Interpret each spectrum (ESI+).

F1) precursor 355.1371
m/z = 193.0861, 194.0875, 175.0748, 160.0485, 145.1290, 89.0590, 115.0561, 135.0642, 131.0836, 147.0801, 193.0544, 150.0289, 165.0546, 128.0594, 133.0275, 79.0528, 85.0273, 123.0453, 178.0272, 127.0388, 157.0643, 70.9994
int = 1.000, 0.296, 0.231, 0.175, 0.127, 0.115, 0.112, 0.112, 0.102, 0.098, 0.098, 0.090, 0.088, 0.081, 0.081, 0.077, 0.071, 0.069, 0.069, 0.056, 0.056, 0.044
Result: The ion is C17H23O8+. Estimated probability 0.97. It comes off at 4.9 min.
Peak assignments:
- 85.0273: C4H5O2+
- 89.0590: C4H9O2+
- 127.0388: C6H7O3+
- 133.0275: C8H5O2+
- 135.0642: C5H11O4+
- 147.0801: C10H11O+
- 157.0643: C11H9O+
- 165.0546: C9H9O3+
- 175.0748: C11H11O2+
- 193.0861: C11H13O3+

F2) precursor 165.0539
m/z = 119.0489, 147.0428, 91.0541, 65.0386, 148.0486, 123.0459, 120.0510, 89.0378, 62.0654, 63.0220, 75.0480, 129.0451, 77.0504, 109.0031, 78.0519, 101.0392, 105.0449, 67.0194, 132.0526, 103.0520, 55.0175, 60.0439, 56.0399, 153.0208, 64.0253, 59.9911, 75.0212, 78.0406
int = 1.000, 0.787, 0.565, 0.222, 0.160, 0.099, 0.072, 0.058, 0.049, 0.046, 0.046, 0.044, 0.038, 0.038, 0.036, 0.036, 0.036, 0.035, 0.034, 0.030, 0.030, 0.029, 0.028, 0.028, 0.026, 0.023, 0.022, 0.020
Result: The ion is C9H9O3+. Class: Cinnamic acids and derivatives. Estimated probability 1.00. It comes off at 4.9 min.
Peak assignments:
- 63.0220: C5H3+
- 65.0386: C5H5+
- 89.0378: C7H5+
- 91.0541: C7H7+
- 119.0489: C8H7O+
- 147.0428: C9H7O2+

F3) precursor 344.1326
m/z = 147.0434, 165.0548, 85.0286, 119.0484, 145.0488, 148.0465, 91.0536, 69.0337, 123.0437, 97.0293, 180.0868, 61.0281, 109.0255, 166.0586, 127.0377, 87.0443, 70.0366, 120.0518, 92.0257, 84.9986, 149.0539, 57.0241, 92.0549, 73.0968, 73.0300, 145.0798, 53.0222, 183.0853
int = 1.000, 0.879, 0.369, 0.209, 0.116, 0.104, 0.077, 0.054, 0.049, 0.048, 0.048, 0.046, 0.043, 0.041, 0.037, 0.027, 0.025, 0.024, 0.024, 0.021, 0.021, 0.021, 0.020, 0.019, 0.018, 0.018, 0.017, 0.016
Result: Likely formula C15H18O8 ([M+NH4]+, ion C15H22NO8+). Class: Organooxygen compounds. Estimated probability 0.97. It comes off at 4.9 min.
Structure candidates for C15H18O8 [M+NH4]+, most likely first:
- O=C(O)C=Cc1ccc(OC2OC(CO)C(O)C(O)C2O)cc1 30%
- Coumaroyl Hexoside, O=C(C=Cc1ccc(O)cc1)OC1OC(CO)C(O)C(O)C1O 8%
- O=C(O)C=Cc1ccccc1OC1OC(CO)C(O)C(O)C1O 5%
- not listed 57%
Peak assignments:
- 61.0281: C2H5O2+
- 69.0337: C4H5O+
- 85.0286: C4H5O2+
- 91.0536: C7H7+
- 119.0484: C8H7O+
- 123.0437: C7H7O2+
- 145.0488: C6H9O4+
- 147.0434: C9H7O2+
- 165.0548: C9H9O3+
- 180.0868: C6H14NO5+

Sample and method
Sample origin: Nepenthes x ventrata
MS platform: Bruker Daltonics maXis series
Preparation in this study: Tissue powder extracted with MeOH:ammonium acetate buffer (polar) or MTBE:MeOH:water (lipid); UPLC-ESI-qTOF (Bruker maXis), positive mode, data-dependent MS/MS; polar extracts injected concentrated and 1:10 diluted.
Study design: Leaf blades and pitcher tissue of the carnivorous hybrid Nepenthes x ventrata were compared by untargeted LC-MS metabolomics. Pitchers were either fed Drosophila melanogaster for 72 h or left unfed, and polar and non-polar extracts were analysed.
Material: leaf blade
Method: concentrated injection, positive mode
Extract: polar (methanol buffer)
Time: 72 h
Treatment: untreated (no prey)
Title: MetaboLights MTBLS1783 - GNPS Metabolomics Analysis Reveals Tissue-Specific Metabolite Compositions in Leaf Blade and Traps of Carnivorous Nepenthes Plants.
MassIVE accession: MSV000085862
